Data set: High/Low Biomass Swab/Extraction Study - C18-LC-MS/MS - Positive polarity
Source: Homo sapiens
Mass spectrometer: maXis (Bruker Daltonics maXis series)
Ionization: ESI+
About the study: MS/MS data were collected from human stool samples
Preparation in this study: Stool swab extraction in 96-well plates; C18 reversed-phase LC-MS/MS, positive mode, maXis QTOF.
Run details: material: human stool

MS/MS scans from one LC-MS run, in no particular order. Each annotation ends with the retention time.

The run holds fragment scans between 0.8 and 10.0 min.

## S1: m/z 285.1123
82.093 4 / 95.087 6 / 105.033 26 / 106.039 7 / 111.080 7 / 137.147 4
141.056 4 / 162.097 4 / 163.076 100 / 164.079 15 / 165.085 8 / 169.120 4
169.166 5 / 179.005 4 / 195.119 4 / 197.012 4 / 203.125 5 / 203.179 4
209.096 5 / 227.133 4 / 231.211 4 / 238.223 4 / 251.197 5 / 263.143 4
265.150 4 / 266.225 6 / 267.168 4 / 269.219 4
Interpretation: Likely formula C17H16O4 ([M+H]+, ion C17H17O4+). Likely class: Benzene and substituted derivatives. Estimated probability 0.98. It comes off at 6.03 min.
Ranked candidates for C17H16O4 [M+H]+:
  CC(COC(=O)c1ccccc1)OC(=O)c1ccccc1, p=50%
  3-benzoyloxypropyl benzoate, O=C(OCCCOC(=O)c1ccccc1)c1ccccc1, p=14%
  something else, p=36%
Peak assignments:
  209.096 C15H13O+
  195.119 C15H15+
  163.076 C10H11O2+
  141.056 C7H9O3+
  111.080 C7H11O+
  105.033 C7H5O+
  95.087 C7H11+

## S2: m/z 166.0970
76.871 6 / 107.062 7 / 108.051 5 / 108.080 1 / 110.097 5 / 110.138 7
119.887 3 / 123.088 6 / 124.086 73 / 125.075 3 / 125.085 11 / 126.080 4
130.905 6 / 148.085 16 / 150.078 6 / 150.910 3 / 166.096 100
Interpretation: Likely formula C8H11N3O ([M+H]+, ion C8H12N3O+). Estimated probability 0.94. It comes off at 9.81 min.
Peak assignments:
  166.096 C8H12N3O+ precursor
  124.086 C6H10N3+
  110.097 C7H12N+
  107.062 C6H7N2+

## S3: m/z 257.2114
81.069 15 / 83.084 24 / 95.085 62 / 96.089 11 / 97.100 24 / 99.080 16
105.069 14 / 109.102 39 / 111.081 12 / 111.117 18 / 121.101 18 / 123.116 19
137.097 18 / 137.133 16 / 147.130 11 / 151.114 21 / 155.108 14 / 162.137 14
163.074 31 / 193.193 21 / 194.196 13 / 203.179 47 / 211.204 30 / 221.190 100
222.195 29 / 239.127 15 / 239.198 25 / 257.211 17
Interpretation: Composition C15H29O3+; not identified further. Estimated probability 0.97. It comes off at 5.72 min.
Peak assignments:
  257.211 C15H29O3+ precursor
  221.190 C15H25O+
  203.179 C15H23+
  155.108 C9H15O2+
  137.133 C10H17+
  137.097 C9H13O+
  123.116 C9H15+
  121.101 C9H13+
  111.117 C8H15+
  111.081 C7H11O+
  109.102 C8H13+
  105.069 C8H9+
  99.080 C6H11O+
  97.100 C7H13+
  95.085 C7H11+
  83.084 C6H11+
  81.069 C6H9+

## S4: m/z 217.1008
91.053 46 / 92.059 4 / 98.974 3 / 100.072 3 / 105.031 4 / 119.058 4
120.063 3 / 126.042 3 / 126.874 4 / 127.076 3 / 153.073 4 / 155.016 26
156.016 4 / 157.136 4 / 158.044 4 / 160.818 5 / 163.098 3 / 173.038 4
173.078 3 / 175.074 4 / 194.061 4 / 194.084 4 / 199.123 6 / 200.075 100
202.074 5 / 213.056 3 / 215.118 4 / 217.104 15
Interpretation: Likely formula C9H13NO2S ([M+NH4]+, ion C9H17N2O2S+). Likely class: Benzene and substituted derivatives. Estimated probability 0.92. It comes off at 3.89 min.
Ranked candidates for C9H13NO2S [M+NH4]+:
  N1,N1,4-trimethylbenzene-1-sulfonamide, Cc1ccc(S(=O)(=O)N(C)C)cc1, p=10%
  Ethyl tosylamide, CCNS(=O)(=O)c1ccc(C)cc1, p=4%
  something else, p=86%
Peak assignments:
  200.075 C9H14NO2S+
  173.038 C6H9N2O2S+
  91.053 C7H7+

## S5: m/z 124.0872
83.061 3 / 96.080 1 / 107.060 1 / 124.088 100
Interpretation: Composition C6H10N3+; not identified further. Estimated probability 1.00. It comes off at 8.78 min.
Peak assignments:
  124.088 C6H10N3+ precursor
  107.060 C6H7N2+
  83.061 C4H7N2+

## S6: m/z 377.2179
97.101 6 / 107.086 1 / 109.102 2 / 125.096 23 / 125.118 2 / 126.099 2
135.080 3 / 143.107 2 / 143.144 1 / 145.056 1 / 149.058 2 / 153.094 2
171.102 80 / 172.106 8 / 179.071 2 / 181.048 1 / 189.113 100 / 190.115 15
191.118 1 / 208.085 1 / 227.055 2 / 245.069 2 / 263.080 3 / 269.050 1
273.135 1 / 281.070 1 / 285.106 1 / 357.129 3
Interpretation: Composition C18H33O8+; not identified further. Likely class: Fatty Acyls. Estimated probability 1.00. It comes off at 3.25 min.
Peak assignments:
  189.113 C9H17O4+
  171.102 C9H15O3+
  125.096 C8H13O+
  97.101 C7H13+

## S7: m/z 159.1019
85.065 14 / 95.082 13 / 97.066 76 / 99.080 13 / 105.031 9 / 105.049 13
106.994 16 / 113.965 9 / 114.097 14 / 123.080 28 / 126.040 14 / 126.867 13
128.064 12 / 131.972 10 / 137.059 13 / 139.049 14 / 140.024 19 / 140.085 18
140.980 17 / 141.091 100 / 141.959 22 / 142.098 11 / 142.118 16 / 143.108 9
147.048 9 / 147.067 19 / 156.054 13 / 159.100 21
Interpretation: Composition C8H15O3+; not identified further. Estimated probability 0.98. It comes off at 1.93 min.
Peak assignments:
  159.100 C8H15O3+ precursor
  141.091 C8H13O2+
  123.080 C8H11O+
  99.080 C6H11O+
  97.066 C6H9O+
  85.065 C5H9O+

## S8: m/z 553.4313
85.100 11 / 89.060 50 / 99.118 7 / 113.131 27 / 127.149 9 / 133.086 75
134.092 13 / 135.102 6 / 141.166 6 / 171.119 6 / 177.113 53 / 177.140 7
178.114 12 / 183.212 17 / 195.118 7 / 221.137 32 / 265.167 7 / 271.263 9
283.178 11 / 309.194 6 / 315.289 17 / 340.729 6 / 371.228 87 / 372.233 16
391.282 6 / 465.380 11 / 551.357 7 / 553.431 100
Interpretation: Likely formula C29H60O9 ([M+H]+, ion C29H61O9+). Estimated probability 0.95. It comes off at 6.92 min.
Ranked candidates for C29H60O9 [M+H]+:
  CCCCCCCCCCCCCOCCOCCOCCOCCOCCOCCOCCOCCO, p=36%
  CC(C)CCCCCCCCCCOCCOCCOCCOCCOCCOCCOCCOCCO, p=5%
  something else, p=59%
Peak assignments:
  553.431 C29H61O9+ precursor
  465.380 C25H53O7+
  371.228 C16H35O9+
  315.289 C19H39O3+
  309.194 C14H29O7+
  271.263 C17H35O2+
  265.167 C12H25O6+
  221.137 C10H21O5+
  195.118 C15H15+
  183.212 C13H27+
  177.113 C8H17O4+
  135.102 C6H15O3+
  133.086 C6H13O3+
  127.149 C9H19+
  113.131 C8H17+
  99.118 C7H15+
  89.060 C4H9O2+
  85.100 C6H13+

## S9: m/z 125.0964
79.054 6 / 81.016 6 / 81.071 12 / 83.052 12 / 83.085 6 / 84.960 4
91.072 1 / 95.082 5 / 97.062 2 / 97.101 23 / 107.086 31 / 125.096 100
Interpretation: Composition C8H13O+; not identified further. Estimated probability 1.00. It comes off at 2.81 min.
Ranked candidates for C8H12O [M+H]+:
  2,5,5-trimethylcyclopent-2-en-1-one, CC1=CCC(C)(C)C1=O, p=4%
  2,3-Dimethyl-2-cyclohexen-1-one, CC1=C(C)C(=O)CCC1, p=4%
  3,5-dimethylhexa-2,4-dienal, CC(C)=CC(C)=CC=O, p=3%
  CC1=C(C=O)C(C)CC1 (in silico), p=3%
  something else, p=86%
Peak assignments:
  125.096 C8H13O+ precursor
  107.086 C8H11+
  97.101 C7H13+
  83.085 C6H11+
  81.071 C6H9+
  79.054 C6H7+
